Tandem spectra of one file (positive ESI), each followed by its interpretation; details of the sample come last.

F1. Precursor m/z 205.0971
[{55.9346, 0.14} {90.9477, 0.04} {115.0539, 0.05} [C9H7+] {118.0652, 0.36} [C8H8N+] {128.9504, 0.05} {132.0809, 0.15} [C9H10N+] {143.0729, 0.08} {144.0809, 0.18} [C10H10N+] {146.0601, 0.97} [C9H8NO+] {146.9615, 0.08} {149.0232, 0.27} {153.9561, 0.04} {159.0921, 0.10} [C10H11N2+] {163.9402, 0.08} {170.0598, 0.04} [C11H8NO+] {181.9507, 0.12} {188.0706, 1.00} [C11H10NO2+] {205.0969, 0.06} [C11H13N2O2+ precursor]]
-> Level 2: Tryptophan | C11H12N2O2 | [M+H]+ | NC(Cc1c[nH]c2ccccc12)C(=O)O Ambiguous: O=C(O)CNCc1c[nH]c2ccccc12 fits too. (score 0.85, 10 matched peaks). Eluted at 146 s.

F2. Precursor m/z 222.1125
[{58.0653, 0.53} [C3H8N+] {59.0732, 0.08} {60.0809, 0.05} [C3H10N+] {66.0540, 0.02} {107.0490, 0.10} [C7H7O+] {118.0414, 0.17} [C8H6O+•] {119.0491, 0.47} [C8H7O+] {135.0439, 0.30} [C8H7O2+] {154.8899, 0.03} {163.0392, 0.20} [C9H7O3+] {178.1227, 0.34} [C11H16NO+] {180.1850, 0.03} {182.9035, 0.03} {205.2481, 0.03} {222.1122, 1.00} [C12H16NO3+ precursor]]
-> The ion is C12H16NO3+. Eluted at 147 s.

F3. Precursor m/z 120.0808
[{50.0140, 0.02} {78.9969, 0.03} {91.0658, 0.03} {92.0492, 0.03} [C6H6N+] {93.0699, 0.08} [C7H9+] {97.0076, 0.12} {103.0542, 0.32} [C8H7+] {104.9157, 0.03} {120.0808, 1.00} [C8H10N+ precursor]]
-> The ion is C8H10N+. Eluted at 147 s.

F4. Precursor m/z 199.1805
[{55.0544, 0.09} [C4H7+] {55.9346, 0.05} {69.0698, 0.09} [C5H9+] {70.0651, 0.15} [C4H8N+] {72.0444, 0.05} [C3H6NO+] {74.0964, 1.00} [C4H12N+] {83.0856, 0.09} [C6H11+] {90.9481, 0.03} {93.0696, 0.03} {100.0756, 0.29} [C5H10NO+] {111.1170, 0.05} [C8H15+] {125.0708, 0.07} {128.9506, 0.05} {146.9613, 0.07} {153.1025, 0.10} {153.9552, 0.05} {181.0973, 0.04} {199.1807, 0.29} [C11H23N2O+ precursor]]
-> Likely formula C11H22N2O ([M+H]+, ion C11H23N2O+). Class: Organic carbonic acids and derivatives. Eluted at 149 s.
Ranked candidates for C11H22N2O [M+H]+: 0.20 3-cyclohexyl-1,1-diethylurea, CCN(CC)C(=O)NC1CCCCC1; 0.80 something else

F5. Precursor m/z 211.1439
[{59.9693, 0.06} {70.0650, 0.61} [C4H8N+] {71.8987, 0.06} {86.0965, 0.35} [C5H12N+] {98.0600, 0.12} [C5H8NO+] {98.9843, 0.13} {124.0743, 0.07} {205.9276, 0.22} {211.1446, 1.00} [C11H19N2O2+ precursor]]
-> Likely formula C11H18N2O2 ([M+H]+, ion C11H19N2O2+). Class: Carboxylic acids and derivatives. Eluted at 149 s.
Ranked candidates for C11H18N2O2 [M+H]+: 0.33 Cyclo(proline-leucine), CC(C)CC1NC(=O)C2CCCN2C1=O; 0.67 something else

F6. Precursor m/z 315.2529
[{55.0544, 0.14} [C4H7+] {67.0542, 0.09} [C5H7+] {69.0699, 0.39} [C5H9+] {79.0541, 0.12} [C6H7+] {81.0699, 0.28} [C6H9+] {93.0699, 0.24} [C7H9+] {95.0855, 0.14} [C7H11+] {97.0648, 0.12} [C6H9O+] {97.1011, 0.18} [C7H13+] {107.0856, 0.07} [C8H11+] {111.1168, 0.09} [C8H15+] {121.1012, 0.53} [C9H13+] {139.1118, 0.54} [C9H15O+] {149.0961, 0.10} [C10H13O+] {157.1219, 0.08} [C9H17O2+ (*CCCCC(=O)OCCCC)] {185.1174, 0.08} [C10H17O3+] {203.1278, 1.00} [C10H19O4+] {259.1902, 0.38} [C14H27O4+ (*OC(=O)CCCCCCCCC(=O)OCCCC)]]
-> Neutral formula C18H34O4 ([M+H]+); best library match Dibutyl sebacate, SMILES CCCCOC(=O)CCCCCCCCC(=O)OCCCC. No standard was run, so an isomer is possible. (Fatty Acyls). Eluted at 149 s.

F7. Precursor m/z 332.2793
[{57.0702, 0.09} [C4H9+] {67.0542, 0.13} [C5H7+] {69.0699, 0.37} [C5H9+] {79.0541, 0.10} [C6H7+] {81.0698, 0.22} [C6H9+] {93.0700, 0.24} [C7H9+] {95.0855, 0.13} [C7H11+] {97.0645, 0.14} [C6H9O+] {97.1009, 0.17} [C7H13+] {107.0856, 0.10} [C8H11+] {111.1172, 0.09} [C8H15+] {121.1010, 0.53} [C9H13+] {139.1116, 0.70} [C9H15O+] {149.0955, 0.13} [C10H13O+] {185.1167, 0.12} {203.1278, 0.93} [C10H19O4+] {259.1903, 1.00} [C14H27O4+] {315.2537, 0.13} [C18H35O4+]]
-> The ion is C18H38NO4+. Eluted at 149 s.

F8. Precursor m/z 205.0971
[{55.9347, 0.17} {90.9477, 0.08} {117.0693, 0.04} [C9H9+] {118.0653, 0.40} [C8H8N+ (*c1c[nH]c2ccccc12)] {123.9451, 0.05} {128.9509, 0.07} {132.0808, 0.09} [C9H10N+ (*Cc1c[nH]c2ccccc12)] {143.0730, 0.08} {144.0810, 0.21} [C10H10N+] {146.0602, 1.00} [C9H8NO+] {146.9615, 0.09} {149.0233, 0.23} {153.9549, 0.04} {159.0918, 0.07} [C10H11N2+ tryptophan immonium] {163.9402, 0.12} {170.0603, 0.09} [C11H8NO+] {181.9507, 0.15} {188.0707, 0.97} [C11H10NO2+]]
-> Level 2: Tryptophan | C11H12N2O2 | [M+H]+ | NC(Cc1c[nH]c2ccccc12)C(=O)O. (Organoheterocyclic compounds > Indoles and derivatives). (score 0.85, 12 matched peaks). Eluted at 150 s.

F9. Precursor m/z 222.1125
[{58.0653, 0.58} [C3H8N+] {59.0730, 0.08} {60.0809, 0.03} [C3H10N+] {72.9576, 0.03} {107.0488, 0.10} [C7H7O+] {118.0413, 0.16} [C8H6O+•] {119.0492, 0.49} [C8H7O+] {122.8805, 0.03} {135.0439, 0.33} [C8H7O2+] {163.0387, 0.21} [C9H7O3+] {178.1227, 0.35} [C11H16NO+] {222.1120, 1.00} [C12H16NO3+ precursor]]
-> The ion is C12H16NO3+. Eluted at 150 s.

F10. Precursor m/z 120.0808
[{63.0130, 0.02} {92.0494, 0.06} [C6H6N+] {93.0699, 0.09} [C7H9+] {97.0075, 0.11} {103.0543, 0.33} [C8H7+] {120.0808, 1.00} [C8H10N+ precursor]]
-> The ion is C8H10N+. Eluted at 151 s.

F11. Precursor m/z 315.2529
[{55.0544, 0.13} [C4H7+] {57.0700, 0.09} [C4H9+ (*CCCC)] {67.0542, 0.10} [C5H7+] {69.0699, 0.35} [C5H9+] {79.0541, 0.12} [C6H7+] {81.0698, 0.29} [C6H9+] {93.0699, 0.26} [C7H9+] {95.0855, 0.14} [C7H11+] {97.0648, 0.15} [C6H9O+] {97.1012, 0.21} [C7H13+] {107.0855, 0.08} [C8H11+] {111.1168, 0.08} [C8H15+] {121.1012, 0.52} [C9H13+] {139.1118, 0.62} [C9H15O+] {149.0962, 0.11} [C10H13O+] {185.1173, 0.11} [C10H17O3+] {203.1278, 1.00} [C10H19O4+] {259.1903, 0.48} [C14H27O4+ (*OC(=O)CCCCCCCCC(=O)OCCCC)]]
-> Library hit: Dibutyl sebacate; C18H34O4; [M+H]+; C(CCCCC(=O)OCCCC)CCCC(=O)OCCCC. Belongs to Fatty Acyls. Eluted at 152 s.

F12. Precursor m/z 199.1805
[{55.0544, 0.09} [C4H7+] {55.9347, 0.03} {57.0701, 0.03} {69.0699, 0.08} [C5H9+] {70.0650, 0.14} [C4H8N+] {72.0444, 0.08} [C3H6NO+] {74.0963, 1.00} [C4H12N+] {83.0853, 0.07} [C6H11+] {93.0694, 0.03} {100.0756, 0.22} [C5H10NO+] {125.0711, 0.08} {128.9509, 0.04} {146.9610, 0.03} {153.1022, 0.08} {181.0977, 0.05} {199.1801, 0.36} [C11H23N2O+ precursor]]
-> Likely formula C11H22N2O ([M+H]+, ion C11H23N2O+). Class: Organic carbonic acids and derivatives. Eluted at 153 s.
Ranked candidates for C11H22N2O [M+H]+: 0.20 3-cyclohexyl-1,1-diethylurea, CCN(CC)C(=O)NC1CCCCC1; 0.80 something else

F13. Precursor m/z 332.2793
[{55.0544, 0.13} [C4H7+] {57.0701, 0.10} [C4H9+ (*CCCC)] {67.0543, 0.09} [C5H7+] {69.0699, 0.32} [C5H9+] {79.0542, 0.10} [C6H7+] {81.0699, 0.30} [C6H9+] {93.0698, 0.21} [C7H9+] {95.0855, 0.12} [C7H11+] {97.0651, 0.08} [C6H9O+] {97.1010, 0.18} [C7H13+] {121.1011, 0.56} [C9H13+] {139.1119, 0.53} [C9H15O+] {149.0961, 0.09} [C10H13O+] {157.1215, 0.07} [C9H17O2+ (*CCCCC(=O)OCCCC)] {185.1165, 0.11} {203.1277, 1.00} [C10H19O4+] {259.1899, 0.82} [C14H27O4+ (*OC(=O)CCCCCCCCC(=O)OCCCC)] {315.2542, 0.16}]
-> [M+NH4]+ of C18H34O4: Dibutyl sebacate, CCCCOC(=O)CCCCCCCCC(=O)OCCCC. Class: Fatty Acyls. Eluted at 153 s.
Ranked candidates for C18H34O4 [M+NH4]+: 0.95 Dibutyl sebacate, CCCCOC(=O)CCCCCCCCC(=O)OCCCC; 0.05 something else

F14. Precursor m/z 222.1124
[{58.0653, 0.60} [C3H8N+] {59.0731, 0.07} {60.0810, 0.04} [C3H10N+] {73.9771, 0.03} {76.0640, 0.02} {91.0596, 0.05} {101.0370, 0.03} {107.0490, 0.08} [C7H7O+] {118.0415, 0.20} [C8H6O+•] {119.0492, 0.52} [C8H7O+] {135.0439, 0.46} [C8H7O2+] {163.0389, 0.25} [C9H7O3+] {176.2276, 0.03} {178.1223, 0.40} [C11H16NO+] {197.2095, 0.03} {222.1124, 1.00} [C12H16NO3+ precursor]]
-> The ion is C12H16NO3+. Eluted at 154 s.

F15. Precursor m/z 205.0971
[{55.9347, 0.13} {90.9474, 0.05} {91.0600, 0.05} {118.0652, 0.31} [C8H8N+ (*c1c[nH]c2ccccc12)] {128.9509, 0.06} {132.0803, 0.13} [C9H10N+ (*Cc1c[nH]c2ccccc12)] {142.0660, 0.04} [C10H8N+] {143.0724, 0.05} {144.0808, 0.20} [C10H10N+] {146.0600, 0.87} [C9H8NO+] {146.9612, 0.06} {149.0233, 0.22} {159.0914, 0.09} [C10H11N2+ tryptophan immonium] {163.9409, 0.10} {170.0599, 0.06} [C11H8NO+] {181.9513, 0.12} {188.0706, 1.00} [C11H10NO2+] {205.0968, 0.05} [C11H13N2O2+ precursor]]
-> [M+H]+, C11H12N2O2, NC(Cc1c[nH]c2ccccc12)C(=O)O, Tryptophan [level 2]. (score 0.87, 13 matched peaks). Eluted at 154 s.

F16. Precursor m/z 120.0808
[{67.0184, 0.03} {72.0109, 0.02} {74.0602, 0.03} {75.0370, 0.02} {91.0539, 0.03} [C7H7+] {92.0493, 0.07} [C6H6N+] {93.0698, 0.08} [C7H9+] {93.9107, 0.03} {95.0490, 0.03} {97.0075, 0.12} {103.0541, 0.40} [C8H7+] {120.0808, 1.00} [C8H10N+ precursor]]
-> The ion is C8H10N+. Eluted at 155 s.

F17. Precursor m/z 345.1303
[{74.8912, 0.06} {100.8680, 0.06} {132.0442, 0.20} [C8H6NO+] {146.1865, 0.06} {151.0615, 0.08} [C6H7N4O+] {259.1187, 0.14} [C13H15N4O2+] {302.1239, 0.16} [C14H16N5O3+] {345.1302, 1.00} [C15H17N6O4+ precursor]]
-> The ion is C15H17N6O4+. Possibly formed in the source. Eluted at 155 s.

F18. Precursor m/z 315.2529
[{55.0544, 0.15} [C4H7+] {67.0543, 0.10} [C5H7+] {69.0699, 0.38} [C5H9+] {79.0541, 0.12} [C6H7+] {81.0699, 0.24} [C6H9+] {83.0490, 0.08} [C5H7O+] {93.0698, 0.27} [C7H9+] {95.0854, 0.15} [C7H11+] {97.0648, 0.13} [C6H9O+] {97.1012, 0.20} [C7H13+] {107.0853, 0.06} [C8H11+] {111.1170, 0.09} [C8H15+] {121.1011, 0.52} [C9H13+] {139.1117, 0.61} [C9H15O+] {149.0960, 0.09} [C10H13O+] {185.1173, 0.07} [C10H17O3+] {203.1277, 1.00} [C10H19O4+] {259.1904, 0.40} [C14H27O4+ (*OC(=O)CCCCCCCCC(=O)OCCCC)]]
-> Level 2: Dibutyl sebacate | C18H34O4 | [M+H]+ | CCCCOC(=O)CCCCCCCCC(=O)OCCCC Co-elutes with F13, which gives this ion as a fragment: possibly formed in the source. Eluted at 156 s.

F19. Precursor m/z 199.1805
[{55.0545, 0.08} [C4H7+] {55.9345, 0.05} {69.0699, 0.07} [C5H9+] {70.0650, 0.13} [C4H8N+] {72.0444, 0.15} [C3H6NO+] {74.0963, 1.00} [C4H12N+] {83.0855, 0.09} [C6H11+] {86.0599, 0.04} {100.0755, 0.27} [C5H10NO+] {125.0706, 0.07} {128.9501, 0.04} {146.9613, 0.06} {153.1025, 0.09} {181.0973, 0.07} {199.1802, 0.32} [C11H23N2O+ precursor]]
-> Likely formula C11H22N2O ([M+H]+, ion C11H23N2O+). Class: Organic carbonic acids and derivatives. Eluted at 156 s.
Ranked candidates for C11H22N2O [M+H]+: 0.39 3-cyclohexyl-1,1-diethylurea, CCN(CC)C(=O)NC1CCCCC1; 0.03 3-(cyclopentylmethyl)-1,1-diethylurea, CCN(CC)C(=O)NCC1CCCC1; 0.58 something else

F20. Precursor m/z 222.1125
[{58.0653, 0.63} [C3H8N+] {59.0731, 0.07} {91.0637, 0.07} {107.0489, 0.09} [C7H7O+] {118.0412, 0.18} [C8H6O+•] {119.0491, 0.48} [C8H7O+] {135.0439, 0.34} [C8H7O2+] {163.0387, 0.22} [C9H7O3+] {165.0034, 0.03} {171.9795, 0.03} {178.1225, 0.36} [C11H16NO+] {222.1122, 1.00} [C12H16NO3+ precursor]]
-> The ion is C12H16NO3+. Eluted at 157 s.

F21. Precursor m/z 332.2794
[{55.0545, 0.14} [C4H7+] {57.0700, 0.14} [C4H9+ (*CCCC)] {69.0699, 0.35} [C5H9+] {79.0540, 0.12} [C6H7+] {81.0698, 0.20} [C6H9+] {93.0699, 0.25} [C7H9+] {95.0855, 0.10} [C7H11+] {97.0647, 0.14} [C6H9O+] {97.1010, 0.20} [C7H13+] {121.1012, 0.57} [C9H13+] {139.1118, 0.64} [C9H15O+] {149.0964, 0.08} [C10H13O+] {157.1226, 0.09} [C9H17O2+ (*CCCCC(=O)OCCCC)] {185.1176, 0.07} {203.1277, 1.00} [C10H19O4+] {259.1903, 0.98} [C14H27O4+ (*OC(=O)CCCCCCCCC(=O)OCCCC)] {278.8660, 0.07} {315.2535, 0.13} [C18H35O4+]]
-> [M+NH4]+ of C18H34O4: Dibutyl sebacate, CCCCOC(=O)CCCCCCCCC(=O)OCCCC. Class: Fatty Acyls. Eluted at 157 s.
Ranked candidates for C18H34O4 [M+NH4]+: 0.95 Dibutyl sebacate, CCCCOC(=O)CCCCCCCCC(=O)OCCCC; 0.05 something else

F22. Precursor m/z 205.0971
[{55.9346, 0.10} {90.9477, 0.06} {117.0699, 0.04} [C9H9+] {118.0650, 0.36} [C8H8N+ (*c1c[nH]c2ccccc12)] {128.9505, 0.06} {132.0808, 0.11} [C9H10N+ (*Cc1c[nH]c2ccccc12)] {143.0730, 0.06} {144.0807, 0.17} [C10H10N+] {146.0599, 1.00} [C9H8NO+] {146.9614, 0.05} {149.0233, 0.14} {153.9557, 0.03} {159.0920, 0.08} [C10H11N2+ tryptophan immonium] {163.9397, 0.04} {170.0600, 0.07} [C11H8NO+] {181.9510, 0.09} {188.0705, 0.88} [C11H10NO2+]]
-> Level 2: Tryptophan | C11H12N2O2 | [M+H]+ | NC(Cc1c[nH]c2ccccc12)C(=O)O. Compound class: Indoles and derivatives. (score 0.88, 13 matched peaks). Eluted at 158 s.

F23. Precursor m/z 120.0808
[{63.0271, 0.02} {89.9871, 0.02} {92.0492, 0.03} [C6H6N+] {93.0699, 0.08} [C7H9+] {97.0076, 0.07} {103.0542, 0.28} [C8H7+] {120.0808, 1.00} [C8H10N+ precursor]]
-> The ion is C8H10N+. Eluted at 159 s.

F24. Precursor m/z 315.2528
[{55.0544, 0.13} [C4H7+] {57.0700, 0.09} [C4H9+ (*CCCC)] {67.0543, 0.09} [C5H7+] {69.0699, 0.34} [C5H9+] {79.0542, 0.13} [C6H7+] {81.0698, 0.28} [C6H9+] {83.0491, 0.10} [C5H7O+] {93.0698, 0.27} [C7H9+] {95.0854, 0.13} [C7H11+] {97.0647, 0.11} [C6H9O+] {97.1011, 0.19} [C7H13+] {111.1167, 0.08} [C8H15+] {121.1011, 0.54} [C9H13+] {139.1117, 0.64} [C9H15O+] {149.0966, 0.08} [C10H13O+] {157.1221, 0.10} [C9H17O2+ (*CCCCC(=O)OCCCC)] {203.1277, 1.00} [C10H19O4+] {259.1902, 0.45} [C14H27O4+ (*OC(=O)CCCCCCCCC(=O)OCCCC)]]
-> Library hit: Dibutyl sebacate; C18H34O4; [M+H]+; CCCCOC(=O)CCCCCCCCC(=O)OCCCC. Class: Lipids and lipid-like molecules > Fatty Acyls. Eluted at 160 s.

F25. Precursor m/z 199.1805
[{55.0545, 0.08} [C4H7+] {55.9345, 0.06} {69.0700, 0.05} [C5H9+] {70.0651, 0.15} [C4H8N+] {72.0442, 0.10} [C3H6NO+] {74.0964, 1.00} [C4H12N+] {83.0855, 0.08} [C6H11+] {90.9480, 0.03} {100.0757, 0.29} [C5H10NO+] {117.1019, 0.04} {125.0706, 0.07} {126.1676, 0.03} {128.9506, 0.05} {146.9609, 0.06} {153.1021, 0.11} {176.9706, 0.03} {181.0973, 0.06} {199.1803, 0.31} [C11H23N2O+ precursor]]
-> Likely formula C11H22N2O ([M+H]+, ion C11H23N2O+). Class: Organic carbonic acids and derivatives. Eluted at 160 s.
Ranked candidates for C11H22N2O [M+H]+: 0.20 3-cyclohexyl-1,1-diethylurea, CCN(CC)C(=O)NC1CCCCC1; 0.80 something else

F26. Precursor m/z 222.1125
[{58.0653, 0.51} [C3H8N+] {59.0731, 0.07} {60.0810, 0.05} [C3H10N+] {77.9165, 0.03} {80.9563, 0.02} {85.1193, 0.02} {88.9390, 0.03} {91.0647, 0.05} {104.9387, 0.03} {107.0490, 0.12} [C7H7O+] {118.0409, 0.19} [C8H6O+•] {119.0491, 0.48} [C8H7O+] {128.1454, 0.02} {135.0440, 0.34} [C8H7O2+] {163.0387, 0.18} [C9H7O3+] {178.1228, 0.31} [C11H16NO+] {222.1123, 1.00} [C12H16NO3+ precursor]]
-> The ion is C12H16NO3+. Eluted at 161 s.

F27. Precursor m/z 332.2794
[{55.0544, 0.11} [C4H7+] {57.0701, 0.08} [C4H9+ (*CCCC)] {67.0543, 0.14} [C5H7+] {69.0698, 0.36} [C5H9+] {79.0542, 0.13} [C6H7+] {81.0698, 0.21} [C6H9+] {83.0490, 0.09} [C5H7O+] {93.0698, 0.24} [C7H9+] {95.0854, 0.08} [C7H11+] {97.0646, 0.09} [C6H9O+] {97.1009, 0.15} [C7H13+] {121.1011, 0.50} [C9H13+] {139.1117, 0.67} [C9H15O+] {185.1172, 0.13} {185.2146, 0.08} {203.1279, 0.90} [C10H19O4+] {259.1901, 1.00} [C14H27O4+ (*OC(=O)CCCCCCCCC(=O)OCCCC)] {315.2518, 0.09} [C18H35O4+]]
-> [M+NH4]+ of C18H34O4: Dibutyl sebacate, CCCCOC(=O)CCCCCCCCC(=O)OCCCC. Eluted at 161 s.
Ranked candidates for C18H34O4 [M+NH4]+: 0.95 Dibutyl sebacate, CCCCOC(=O)CCCCCCCCC(=O)OCCCC; 0.05 something else

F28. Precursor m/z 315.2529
[{55.0544, 0.14} [C4H7+] {67.0542, 0.08} [C5H7+] {69.0699, 0.37} [C5H9+] {79.0541, 0.12} [C6H7+] {81.0698, 0.21} [C6H9+] {83.0490, 0.08} [C5H7O+] {93.0698, 0.26} [C7H9+] {95.0855, 0.15} [C7H11+] {97.0648, 0.15} [C6H9O+] {97.1012, 0.21} [C7H13+] {107.0856, 0.08} [C8H11+] {121.1011, 0.54} [C9H13+] {139.1117, 0.56} [C9H15O+] {149.0961, 0.10} [C10H13O+] {157.1222, 0.08} [C9H17O2+ (*CCCCC(=O)OCCCC)] {185.1172, 0.09} [C10H17O3+] {203.1277, 1.00} [C10H19O4+] {259.1902, 0.47} [C14H27O4+ (*OC(=O)CCCCCCCCC(=O)OCCCC)]]
-> Level 2: Dibutyl sebacate | C18H34O4 | [M+H]+ | CCCCOC(=O)CCCCCCCCC(=O)OCCCC. Compound class: Lipids and lipid-like molecules > Fatty Acyls. Eluted at 163 s.

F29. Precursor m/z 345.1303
[{86.0346, 0.03} {101.0056, 0.03} {108.8462, 0.03} {111.0552, 0.05} [C5H7N2O+] {132.0443, 0.27} [C8H6NO+] {151.0615, 0.10} [C6H7N4O+] {166.0720, 0.03} [C6H8N5O+] {176.1325, 0.02} {194.0667, 0.04} [C7H8N5O2+] {242.0916, 0.03} [C13H12N3O2+] {257.1036, 0.04} [C13H13N4O2+] {259.1182, 0.12} [C13H15N4O2+] {278.1793, 0.03} {284.1130, 0.05} {302.1237, 0.17} [C14H16N5O3+] {345.1301, 1.00} [C15H17N6O4+ precursor]]
-> The ion is C15H17N6O4+. Possibly formed in the source. Eluted at 163 s.

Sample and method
Species: Mus musculus
Mass spectrometer: Q Exactive
Run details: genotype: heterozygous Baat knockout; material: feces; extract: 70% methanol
Study: BAAT knockout mouse metabolome
Tags: Mouse, bile acid, BAAT
